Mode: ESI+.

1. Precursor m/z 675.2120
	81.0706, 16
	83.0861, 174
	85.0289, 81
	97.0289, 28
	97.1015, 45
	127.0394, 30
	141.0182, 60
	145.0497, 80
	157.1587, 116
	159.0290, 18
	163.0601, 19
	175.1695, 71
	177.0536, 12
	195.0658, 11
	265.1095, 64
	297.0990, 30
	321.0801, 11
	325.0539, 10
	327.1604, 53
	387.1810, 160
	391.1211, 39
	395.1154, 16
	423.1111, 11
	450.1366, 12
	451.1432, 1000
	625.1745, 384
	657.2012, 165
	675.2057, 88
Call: Formula only (level 4): C28H33F3N4O12, [M+H]+. Observed at 200 s.
Fragment ions: 675.2057 precursor | 657.2012 C28H32F3N4O11+ loss of H2O | 625.1745 C27H28F3N4O10+ loss of CH6O2 | 175.1695 C10H23O2+ | 157.1587 C10H21O+ | 145.0497 C6H9O4+ | 141.0182 C6H5O4+ | 97.1015 C7H13+ | 85.0289 C4H5O2+ | 83.0861 C6H11+

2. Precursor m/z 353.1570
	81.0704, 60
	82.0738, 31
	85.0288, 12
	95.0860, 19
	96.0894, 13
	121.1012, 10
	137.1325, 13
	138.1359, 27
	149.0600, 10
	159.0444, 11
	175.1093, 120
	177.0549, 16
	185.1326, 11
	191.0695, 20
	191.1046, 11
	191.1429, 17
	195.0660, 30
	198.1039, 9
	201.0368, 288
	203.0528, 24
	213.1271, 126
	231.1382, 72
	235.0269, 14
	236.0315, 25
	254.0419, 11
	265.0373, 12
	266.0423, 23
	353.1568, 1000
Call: Likely formula C16H26O7 ([M+Na]+, ion C16H26NaO7+). Observed at 204 s.
Fragment ions: 353.1568 precursor | 231.1382 C15H19O2+ | 213.1271 C15H17O+ | 203.0528 C6H12NaO6+ | 201.0368 C6H10NaO6+ | 195.0660 C10H11O4+ | 191.1429 C13H19O+ | 177.0549 C10H9O3+ | 175.1093 C10H16NaO+ | 137.1325 C10H17+ | 95.0860 C7H11+ | 85.0288 C4H5O2+ | 81.0704 C6H9+

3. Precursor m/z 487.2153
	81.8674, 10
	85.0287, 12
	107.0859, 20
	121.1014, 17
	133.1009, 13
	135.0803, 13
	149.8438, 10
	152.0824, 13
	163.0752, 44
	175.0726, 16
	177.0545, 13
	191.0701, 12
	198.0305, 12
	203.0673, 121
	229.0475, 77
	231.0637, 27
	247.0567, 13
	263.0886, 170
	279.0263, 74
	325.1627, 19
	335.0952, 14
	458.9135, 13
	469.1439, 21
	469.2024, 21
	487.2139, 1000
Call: Likely formula C21H36O11 ([M+Na]+, ion C21H36NaO11+). This ion alone may not settle the call. Observed at 207 s.
Fragment ions: 487.2139 precursor | 335.0952 C11H20NaO10+ | 325.1627 C15H26NaO6+ | 263.0886 C12H16NaO5+ | 203.0673 C10H12NaO3+ | 191.0701 C11H11O3+ | 177.0545 C10H9O3+ | 175.0726 C9H12NaO2+ | 163.0752 C10H11O2+ | 135.0803 C9H11O+ | 133.1009 C10H13+ | 121.1014 C9H13+ | 107.0859 C8H11+ | 85.0287 C4H5O2+

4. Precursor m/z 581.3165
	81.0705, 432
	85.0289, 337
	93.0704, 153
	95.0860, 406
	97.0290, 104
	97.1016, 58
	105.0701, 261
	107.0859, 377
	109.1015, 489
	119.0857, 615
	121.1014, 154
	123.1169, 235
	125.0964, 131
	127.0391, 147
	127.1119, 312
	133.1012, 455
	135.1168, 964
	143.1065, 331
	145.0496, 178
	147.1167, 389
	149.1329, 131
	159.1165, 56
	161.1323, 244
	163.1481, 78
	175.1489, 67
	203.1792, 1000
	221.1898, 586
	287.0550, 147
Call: The ion is C27H49O13+. Observed at 207 s.
Fragment ions: 287.0550 C15H11O6+ | 221.1898 C15H25O+ | 203.1792 C15H23+ | 175.1489 C13H19+ | 163.1481 C12H19+ | 161.1323 C12H17+ | 159.1165 C12H15+ | 149.1329 C11H17+ | 147.1167 C11H15+ | 145.0496 C6H9O4+ | 143.1065 C8H15O2+ | 135.1168 C10H15+ | 133.1012 C10H13+ | 127.1119 C8H15O+ | 127.0391 C6H7O3+ | 125.0964 C8H13O+ | 123.1169 C9H15+ | 121.1014 C9H13+ | 119.0857 C9H11+ | 109.1015 C8H13+ | 107.0859 C8H11+ | 105.0701 C8H9+ | 97.1016 C7H13+ | 97.0290 C5H5O2+ | 95.0860 C7H11+ | 93.0704 C7H9+ | 85.0289 C4H5O2+ | 81.0705 C6H9+

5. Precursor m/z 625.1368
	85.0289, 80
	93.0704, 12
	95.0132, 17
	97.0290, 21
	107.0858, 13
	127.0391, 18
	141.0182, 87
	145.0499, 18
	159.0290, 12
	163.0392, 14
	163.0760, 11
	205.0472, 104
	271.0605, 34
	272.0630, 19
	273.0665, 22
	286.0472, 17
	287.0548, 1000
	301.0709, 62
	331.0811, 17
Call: The ion is C27H29O17+. Class: Flavonoids. Observed at 214 s.
Fragment ions: 301.0709 C16H13O6+ | 287.0548 C15H11O6+ | 141.0182 C6H5O4+ | 85.0289 C4H5O2+

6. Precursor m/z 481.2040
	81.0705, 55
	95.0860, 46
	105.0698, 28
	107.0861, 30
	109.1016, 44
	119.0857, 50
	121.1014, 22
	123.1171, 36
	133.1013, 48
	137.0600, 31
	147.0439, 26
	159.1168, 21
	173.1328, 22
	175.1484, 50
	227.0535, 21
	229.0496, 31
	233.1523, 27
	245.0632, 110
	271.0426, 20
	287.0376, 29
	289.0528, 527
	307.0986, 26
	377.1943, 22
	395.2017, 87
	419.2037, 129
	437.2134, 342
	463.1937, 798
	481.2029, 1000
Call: Likely formula C22H34O10 ([M+Na]+, ion C22H34NaO10+). Observed at 227 s.
Fragment ions: 481.2029 precursor | 463.1937 C22H32NaO9+ loss of H2O | 419.2037 C21H32NaO7+ loss of CH2O3 | 289.0528 C9H14NaO9+ | 245.0632 C8H14NaO7+ | 175.1484 C13H19+ | 133.1013 C10H13+ | 123.1171 C9H15+ | 119.0857 C9H11+ | 109.1016 C8H13+ | 95.0860 C7H11+ | 81.0705 C6H9+

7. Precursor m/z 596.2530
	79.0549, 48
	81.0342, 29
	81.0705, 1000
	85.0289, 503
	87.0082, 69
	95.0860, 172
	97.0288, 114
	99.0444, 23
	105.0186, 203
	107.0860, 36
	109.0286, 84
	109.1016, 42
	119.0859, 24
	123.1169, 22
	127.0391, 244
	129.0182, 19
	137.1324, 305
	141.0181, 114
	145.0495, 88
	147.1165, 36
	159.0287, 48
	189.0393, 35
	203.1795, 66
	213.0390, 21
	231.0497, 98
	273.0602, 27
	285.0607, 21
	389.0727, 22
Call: Likely formula C25H38O15 ([M+NH4]+, ion C25H42NO15+). Observed at 233 s.
Fragment ions: 231.0497 C9H11O7+ | 203.1795 C15H23+ | 159.0287 C6H7O5+ | 145.0495 C6H9O4+ | 141.0181 C6H5O4+ | 137.1324 C10H17+ | 127.0391 C6H7O3+ | 109.1016 C8H13+ | 109.0286 C6H5O2+ | 105.0186 C3H5O4+ | 97.0288 C5H5O2+ | 95.0860 C7H11+ | 87.0082 C3H3O3+ | 85.0289 C4H5O2+ | 81.0705 C6H9+ | 79.0549 C6H7+

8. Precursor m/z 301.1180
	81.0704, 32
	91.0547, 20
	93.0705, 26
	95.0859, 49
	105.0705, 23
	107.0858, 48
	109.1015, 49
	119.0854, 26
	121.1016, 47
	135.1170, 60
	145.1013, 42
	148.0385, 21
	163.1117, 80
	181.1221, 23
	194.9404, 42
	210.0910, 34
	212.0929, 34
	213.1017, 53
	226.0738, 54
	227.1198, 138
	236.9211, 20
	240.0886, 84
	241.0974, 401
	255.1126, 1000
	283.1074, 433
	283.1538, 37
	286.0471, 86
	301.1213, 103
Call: Likely formula C16H16N2O4 ([M+H]+, ion C16H17N2O4+). Observed at 234 s.
Chance of each structure for C16H16N2O4 [M+H]+: C=CC1=C(C)C(=CC2=C(C)C(=CCC(=O)O)C(=O)N2)NC1=O (in silico) 0.05 | C=CC1=C(C)C(=O)NC1=CC1=C(C)C(=CCC(=O)O)C(=O)N1 (in silico) 0.05 | other 0.90
Fragment ions: 301.1213 precursor | 283.1074 C16H15N2O3+ loss of H2O | 255.1126 C15H15N2O2+ loss of CH2O2 | 241.0974 C14H13N2O2+ loss of C2H4O2 | 213.1017 C13H13N2O+ loss of C3H4O3 | 145.1013 C11H13+ | 121.1016 C9H13+ | 109.1015 C8H13+ | 107.0858 C8H11+ | 95.0859 C7H11+

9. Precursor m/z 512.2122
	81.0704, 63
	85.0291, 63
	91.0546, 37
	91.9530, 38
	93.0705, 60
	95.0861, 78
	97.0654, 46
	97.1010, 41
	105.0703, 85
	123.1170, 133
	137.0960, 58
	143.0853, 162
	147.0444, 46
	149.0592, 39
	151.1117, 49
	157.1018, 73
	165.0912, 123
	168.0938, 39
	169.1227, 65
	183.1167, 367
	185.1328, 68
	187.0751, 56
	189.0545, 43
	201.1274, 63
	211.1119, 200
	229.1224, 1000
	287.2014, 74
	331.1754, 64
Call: Likely formula C24H30O11 ([M+NH4]+, ion C24H34NO11+). Observed at 243 s.
Fragment ions: 331.1754 C16H27O7+ | 287.2014 C19H27O2+ | 229.1224 C15H17O2+ | 211.1119 C15H15O+ | 201.1274 C14H17O+ | 189.0545 C11H9O3+ | 187.0751 C12H11O2+ | 185.1328 C14H17+ | 183.1167 C14H15+ | 169.1227 C10H17O2+ | 165.0912 C10H13O2+ | 157.1018 C12H13+ | 151.1117 C10H15O+ | 147.0444 C9H7O2+ | 143.0853 C11H11+ | 137.0960 C9H13O+ | 123.1170 C9H15+ | 105.0703 C8H9+ | 97.1010 C7H13+ | 97.0654 C6H9O+ | 95.0861 C7H11+ | 93.0705 C7H9+ | 85.0291 C4H5O2+ | 81.0704 C6H9+

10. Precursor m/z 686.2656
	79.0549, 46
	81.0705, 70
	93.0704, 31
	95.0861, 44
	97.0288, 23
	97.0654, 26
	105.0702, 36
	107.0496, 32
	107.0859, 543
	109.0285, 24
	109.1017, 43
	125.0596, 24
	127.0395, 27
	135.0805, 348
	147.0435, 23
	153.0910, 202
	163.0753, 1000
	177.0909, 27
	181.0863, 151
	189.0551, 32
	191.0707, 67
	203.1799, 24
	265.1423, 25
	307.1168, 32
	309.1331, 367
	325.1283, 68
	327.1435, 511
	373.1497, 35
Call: Likely formula C31H40O16 ([M+NH4]+, ion C31H44NO16+). Observed at 244 s.
Fragment ions: 327.1435 C16H23O7+ | 325.1283 C16H21O7+ | 309.1331 C16H21O6+ | 191.0707 C11H11O3+ | 181.0863 C10H13O3+ | 163.0753 C10H11O2+ | 153.0910 C9H13O2+ | 135.0805 C9H11O+ | 109.1017 C8H13+ | 107.0859 C8H11+ | 95.0861 C7H11+ | 81.0705 C6H9+ | 79.0549 C6H7+

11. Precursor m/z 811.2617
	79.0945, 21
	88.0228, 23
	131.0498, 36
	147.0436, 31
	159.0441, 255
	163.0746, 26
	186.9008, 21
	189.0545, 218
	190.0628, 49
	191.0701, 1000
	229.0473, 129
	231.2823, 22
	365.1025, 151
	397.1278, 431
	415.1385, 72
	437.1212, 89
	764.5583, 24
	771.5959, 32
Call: No annotation. Observed at 253 s.

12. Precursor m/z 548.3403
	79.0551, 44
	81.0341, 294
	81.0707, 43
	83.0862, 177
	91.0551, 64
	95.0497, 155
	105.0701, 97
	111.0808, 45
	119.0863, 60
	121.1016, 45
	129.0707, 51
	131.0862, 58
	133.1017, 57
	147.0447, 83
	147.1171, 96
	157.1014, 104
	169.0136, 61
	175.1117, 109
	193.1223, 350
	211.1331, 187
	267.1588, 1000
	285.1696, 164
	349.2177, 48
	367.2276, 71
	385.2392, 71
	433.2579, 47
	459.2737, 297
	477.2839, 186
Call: Likely formula C27H46O10 ([M+NH4]+, ion C27H50NO10+). Observed at 261 s.
Fragment ions: 477.2839 C27H41O7+ loss of H9NO3 | 459.2737 C27H39O6+ loss of H11NO4 | 433.2579 C25H37O6+ | 285.1696 C15H25O5+ | 267.1588 C15H23O4+ | 211.1331 C12H19O3+ | 193.1223 C12H17O2+ | 175.1117 C12H15O+ | 169.0136 C7H5O5+ | 157.1014 C12H13+ | 147.1171 C11H15+ | 147.0447 C9H7O2+ | 133.1017 C10H13+ | 131.0862 C10H11+ | 129.0707 C10H9+ | 121.1016 C9H13+ | 119.0863 C9H11+ | 111.0808 C7H11O+ | 105.0701 C8H9+ | 95.0497 C6H7O+ | 91.0551 C7H7+ | 83.0862 C6H11+ | 81.0707 C6H9+ | 81.0341 C5H5O+ | 79.0551 C6H7+

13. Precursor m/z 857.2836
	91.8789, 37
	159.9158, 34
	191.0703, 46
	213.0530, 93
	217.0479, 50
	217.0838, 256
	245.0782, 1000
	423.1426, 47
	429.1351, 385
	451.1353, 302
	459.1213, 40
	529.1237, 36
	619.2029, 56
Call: No confident match or formula. Observed at 278 s.

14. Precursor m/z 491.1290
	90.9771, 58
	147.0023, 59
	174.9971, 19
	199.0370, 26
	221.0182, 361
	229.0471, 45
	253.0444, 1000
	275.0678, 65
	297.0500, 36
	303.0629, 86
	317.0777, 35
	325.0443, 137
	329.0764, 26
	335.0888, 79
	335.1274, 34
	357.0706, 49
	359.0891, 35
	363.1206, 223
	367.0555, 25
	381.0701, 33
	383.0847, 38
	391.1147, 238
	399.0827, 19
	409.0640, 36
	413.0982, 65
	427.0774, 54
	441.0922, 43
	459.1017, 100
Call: No annotation. Observed at 287 s.

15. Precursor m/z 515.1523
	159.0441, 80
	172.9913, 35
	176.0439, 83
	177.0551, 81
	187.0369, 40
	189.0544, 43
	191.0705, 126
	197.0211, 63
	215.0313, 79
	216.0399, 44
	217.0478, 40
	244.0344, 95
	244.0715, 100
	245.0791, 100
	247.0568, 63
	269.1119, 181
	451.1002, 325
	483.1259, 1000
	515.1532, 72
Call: Formula C18H26F3N4O8P ([M+H]+), rings plus double bonds: 7. No structure assigned. Observed at 292 s.
Fragment ions: 515.1532 precursor | 483.1259 C17H23F3N4O7P+ loss of CH4O | 451.1002 C16H19F3N4O6P+ loss of C2H8O2

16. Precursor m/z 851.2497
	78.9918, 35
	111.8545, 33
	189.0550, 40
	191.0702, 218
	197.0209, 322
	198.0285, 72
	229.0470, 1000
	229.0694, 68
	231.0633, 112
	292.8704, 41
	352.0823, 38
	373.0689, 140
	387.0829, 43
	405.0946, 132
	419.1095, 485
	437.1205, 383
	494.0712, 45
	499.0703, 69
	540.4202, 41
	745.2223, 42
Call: The ion is C44H44NaO16+. Class: Tetralins. Observed at 305 s.
Fragment ions: 499.0703 C18H20NaO15+ | 437.1205 C22H22NaO8+ | 419.1095 C22H20NaO7+ | 405.0946 C21H18NaO7+ | 373.0689 C20H14NaO6+ | 231.0633 C11H12NaO4+ | 229.0694 C8H14NaO6+ | 229.0470 C11H10NaO4+ | 197.0209 C10H6NaO3+ | 191.0702 C11H11O3+

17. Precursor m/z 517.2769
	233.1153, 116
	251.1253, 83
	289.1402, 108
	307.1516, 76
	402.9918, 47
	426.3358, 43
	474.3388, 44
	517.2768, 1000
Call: Likely formula C27H42O8 ([M+Na]+, ion C27H42NaO8+). Observed at 315 s.
Fragment ions: 517.2768 precursor | 307.1516 C15H24NaO5+ | 251.1253 C12H20NaO4+ | 233.1153 C12H18NaO3+

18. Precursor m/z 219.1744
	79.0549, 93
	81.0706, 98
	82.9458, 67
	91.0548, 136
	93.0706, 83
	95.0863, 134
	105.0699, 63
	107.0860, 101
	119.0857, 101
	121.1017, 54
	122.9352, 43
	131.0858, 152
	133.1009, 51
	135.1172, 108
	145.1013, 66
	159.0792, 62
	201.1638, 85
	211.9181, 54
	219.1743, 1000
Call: The ion is C15H23O+. Observed at 359 s.
Fragment ions: 219.1743 precursor | 201.1638 C15H21+ loss of H2O | 145.1013 C11H13+ loss of C4H10O | 135.1172 C10H15+ loss of C5H8O | 133.1009 C10H13+ loss of C5H10O | 131.0858 C10H11+ loss of C5H12O | 121.1017 C9H13+ loss of C6H10O | 119.0857 C9H11+ | 107.0860 C8H11+ | 105.0699 C8H9+ | 95.0863 C7H11+ | 93.0706 C7H9+ | 91.0548 C7H7+ | 81.0706 C6H9+ | 79.0549 C6H7+

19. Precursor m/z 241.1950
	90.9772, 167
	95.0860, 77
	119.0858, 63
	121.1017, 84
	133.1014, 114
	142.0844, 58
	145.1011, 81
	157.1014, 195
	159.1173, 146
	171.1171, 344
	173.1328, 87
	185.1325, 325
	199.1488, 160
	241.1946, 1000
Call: The ion is C18H25+. Observed at 489 s.
Fragment ions: 241.1946 precursor | 199.1488 C15H19+ loss of C3H6 | 185.1325 C14H17+ loss of C4H8 | 173.1328 C13H17+ loss of C5H8 | 171.1171 C13H15+ loss of C5H10 | 159.1173 C12H15+ loss of C6H10 | 157.1014 C12H13+ loss of C6H12 | 145.1011 C11H13+ loss of C7H12 | 133.1014 C10H13+ | 121.1017 C9H13+ | 119.0858 C9H11+ | 95.0860 C7H11+

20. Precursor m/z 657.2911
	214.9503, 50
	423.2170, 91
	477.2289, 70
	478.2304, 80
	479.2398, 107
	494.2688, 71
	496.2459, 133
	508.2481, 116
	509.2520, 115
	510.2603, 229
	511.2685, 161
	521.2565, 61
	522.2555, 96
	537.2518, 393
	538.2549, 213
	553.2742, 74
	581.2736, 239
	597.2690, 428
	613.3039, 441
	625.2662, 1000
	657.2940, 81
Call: Likely formula C36H40N4O8 ([M+H]+, ion C36H41N4O8+). Class: Tetrapyrroles and derivatives. Observed at 578 s.
Fragment ions: 657.2940 precursor | 625.2662 C35H37N4O7+ loss of CH4O | 613.3039 C35H41N4O6+ loss of CO2 | 538.2549 C29H36N3O7+ | 521.2565 C32H33N4O3+ | 510.2603 C28H36N3O6+ | 509.2520 C28H35N3O6+• | 508.2481 C33H34NO4+ | 496.2459 C27H34N3O6+ | 494.2688 C33H36NO3+ | 479.2398 C24H35N2O8+ | 477.2289 C30H29N4O2+ | 423.2170 C26H31O5+

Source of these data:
Organism: Stachytarpheta cayennensis
Acquired on: Q Exactive
Material: plant
Method: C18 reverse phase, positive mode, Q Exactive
Extract: methanol-water (4:1)
Latitude and longitude as deposited: 21.62 N, 158.02 W
Dataset: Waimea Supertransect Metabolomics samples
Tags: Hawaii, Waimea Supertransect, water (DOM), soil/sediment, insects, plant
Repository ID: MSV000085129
